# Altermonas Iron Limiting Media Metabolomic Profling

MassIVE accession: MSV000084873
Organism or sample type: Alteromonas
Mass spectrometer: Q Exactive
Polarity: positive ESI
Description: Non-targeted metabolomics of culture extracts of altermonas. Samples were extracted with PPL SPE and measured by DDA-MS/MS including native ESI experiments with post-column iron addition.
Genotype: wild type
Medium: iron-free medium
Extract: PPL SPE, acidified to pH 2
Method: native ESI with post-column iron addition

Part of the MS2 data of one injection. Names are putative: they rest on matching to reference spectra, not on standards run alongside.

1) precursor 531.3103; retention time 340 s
514.2834 22 C26H44NO7S+ (loss of NH3)
496.2727 100 C26H42NO6S+ (loss of H2O + NH3)
478.2624 91 C26H40NO5S+ (loss of 2 H2O + NH3)
460.2516 52 C26H38NO4S+ (loss of H9NO3)
353.2472 34
335.2368 91
317.2265 30
307.2421 9
253.1588 14
235.1481 13
227.1429 17 C16H19O+
209.1329 10
199.1481 9 C15H19+
126.0221 20 C2H8NO3S+
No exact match. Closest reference: a known compound, CC(CCC(=O)O)C1CCC2C3C(O)CC4CC(NCCS(=O)(=O)O)CCC4(C)C3CC(O)C12C ([M+NH4]+ 533.3255), shifted by -2.0157 (-H2). That gives C26H43NO7S ([M+NH4]+). The formula is firmer than the structure.

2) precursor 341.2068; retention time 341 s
341.2099 7 C17H29N2O5+ (precursor)
295.2008 11 C16H27N2O3+ (loss of CH2O2)
224.1277 12 C12H18NO3+
210.1127 15 C11H16NO3+
196.1333 79 C11H18NO2+
182.1177 100 C10H16NO2+
178.1230 4
128.0708 31 C6H10NO2+
114.0552 10 C5H8NO2+
C17H29N2O5+; most likely C17H28N2O5 as [M+H]+. No structure assigned. Class: Carboxylic acids and derivatives. Estimated probability 0.83.

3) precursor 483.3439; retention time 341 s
466.3171 9
448.3059 13
430.2953 46 C26H40NO4+ (loss of 2 H2O + NH3)
412.2847 100 C26H38NO3+ (loss of H9NO3)
337.2526 49 C24H33O+
319.2420 23 C24H31+
279.1698 5
227.1787 6 C17H23+
227.1432 11 C16H19O+
213.1639 8 C16H21+
209.1325 13 C16H17+
199.1482 5 C15H19+
158.0813 9 C7H12NO3+
76.0400 7 C2H6NO2+
Formula C26H43NO6, ion [M+NH4]+. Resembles glycocholic acid (CC(CCC(=O)NCC(=O)O)C1CCC2C3C(O)CC4CC(O)CCC4(C)C3CC(O)C12C) but not peak for peak; possibly an isomer. Belongs to Lipids and lipid-like molecules / Steroids and steroid derivatives.

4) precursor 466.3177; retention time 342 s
430.2949 21 C26H40NO4+ (loss of 2 H2O)
412.2844 100 C26H38NO3+ (loss of 3 H2O)
393.0867 15
337.2526 61 C24H33O+
319.2423 40 C24H31+
227.1436 15 C16H19O+
213.1640 10 C16H21+
211.1484 6 C16H19+
209.1325 22 C16H17+
199.1483 9 C15H19+
159.1172 7 C12H15+
158.0812 16 C7H12NO3+ from *C(C)CCC(=O)NCC(=O)O
86.0971 7
76.0400 13 C2H6NO2+
Neutral formula C26H43NO6 ([M+H]+); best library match glycocholic acid, SMILES CC(CCC(=O)NCC(=O)O)C1CCC2C3C(O)CC4CC(O)CCC4(C)C3CC(O)C12C. Class: Steroids and steroid derivatives.

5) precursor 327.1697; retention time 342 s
327.1703 100 C19H23N2O3+ (precursor)
281.1648 66 C18H21N2O+ (loss of CH2O2)
228.1020 14 C14H14NO2+ (loss of C5H9NO)
214.0863 78 C13H12NO2+
200.1071 28 C13H14NO+
188.0713 4
186.0914 100 C12H12NO+
182.0965 9 C13H12N+
168.0809 49 C12H10N+
167.0729 12 C12H9N+•
98.9848 9
C19H23N2O3+; most likely C19H22N2O3 as [M+H]+. No structure assigned. Estimated probability 0.77.

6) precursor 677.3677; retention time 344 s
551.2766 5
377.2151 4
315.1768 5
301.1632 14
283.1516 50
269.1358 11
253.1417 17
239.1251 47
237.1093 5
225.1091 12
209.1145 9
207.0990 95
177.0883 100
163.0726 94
Not annotated.

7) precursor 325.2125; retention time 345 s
325.2121 28 C17H29N2O4+ (precursor)
279.1516 5
226.1436 6 C12H20NO3+ (loss of C5H9NO)
212.1289 13 C11H18NO3+
194.1178 11 C11H16NO2+
184.1332 12 C10H18NO2+
180.1383 23 C11H18NO+
180.1019 5 C10H14NO2+
168.1385 16 C10H18NO+
166.1227 100 C10H16NO+
138.1278 7 C9H16N+
124.0757 6 C7H10NO+
110.0602 7 C6H8NO+
86.0970 19 C5H12N+
Ion formula C17H29N2O4+; adduct and structure open. Class: Carboxylic acids and derivatives. Estimated probability 0.99.

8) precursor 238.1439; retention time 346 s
238.1438 10 C13H20NO3+ (precursor)
210.1487 4 C12H20NO2+ (loss of CO)
197.1287 8
192.1383 100 C12H18NO+ (loss of CH2O2)
182.0813 4 C9H12NO3+ (loss of C4H8)
164.1435 3
136.0757 25 C8H10NO+
124.0759 7 C7H10NO+
108.0812 4 C7H10N+
Ion formula C13H20NO3+; adduct and structure open. May be an in-source fragment. Estimated probability 0.98.
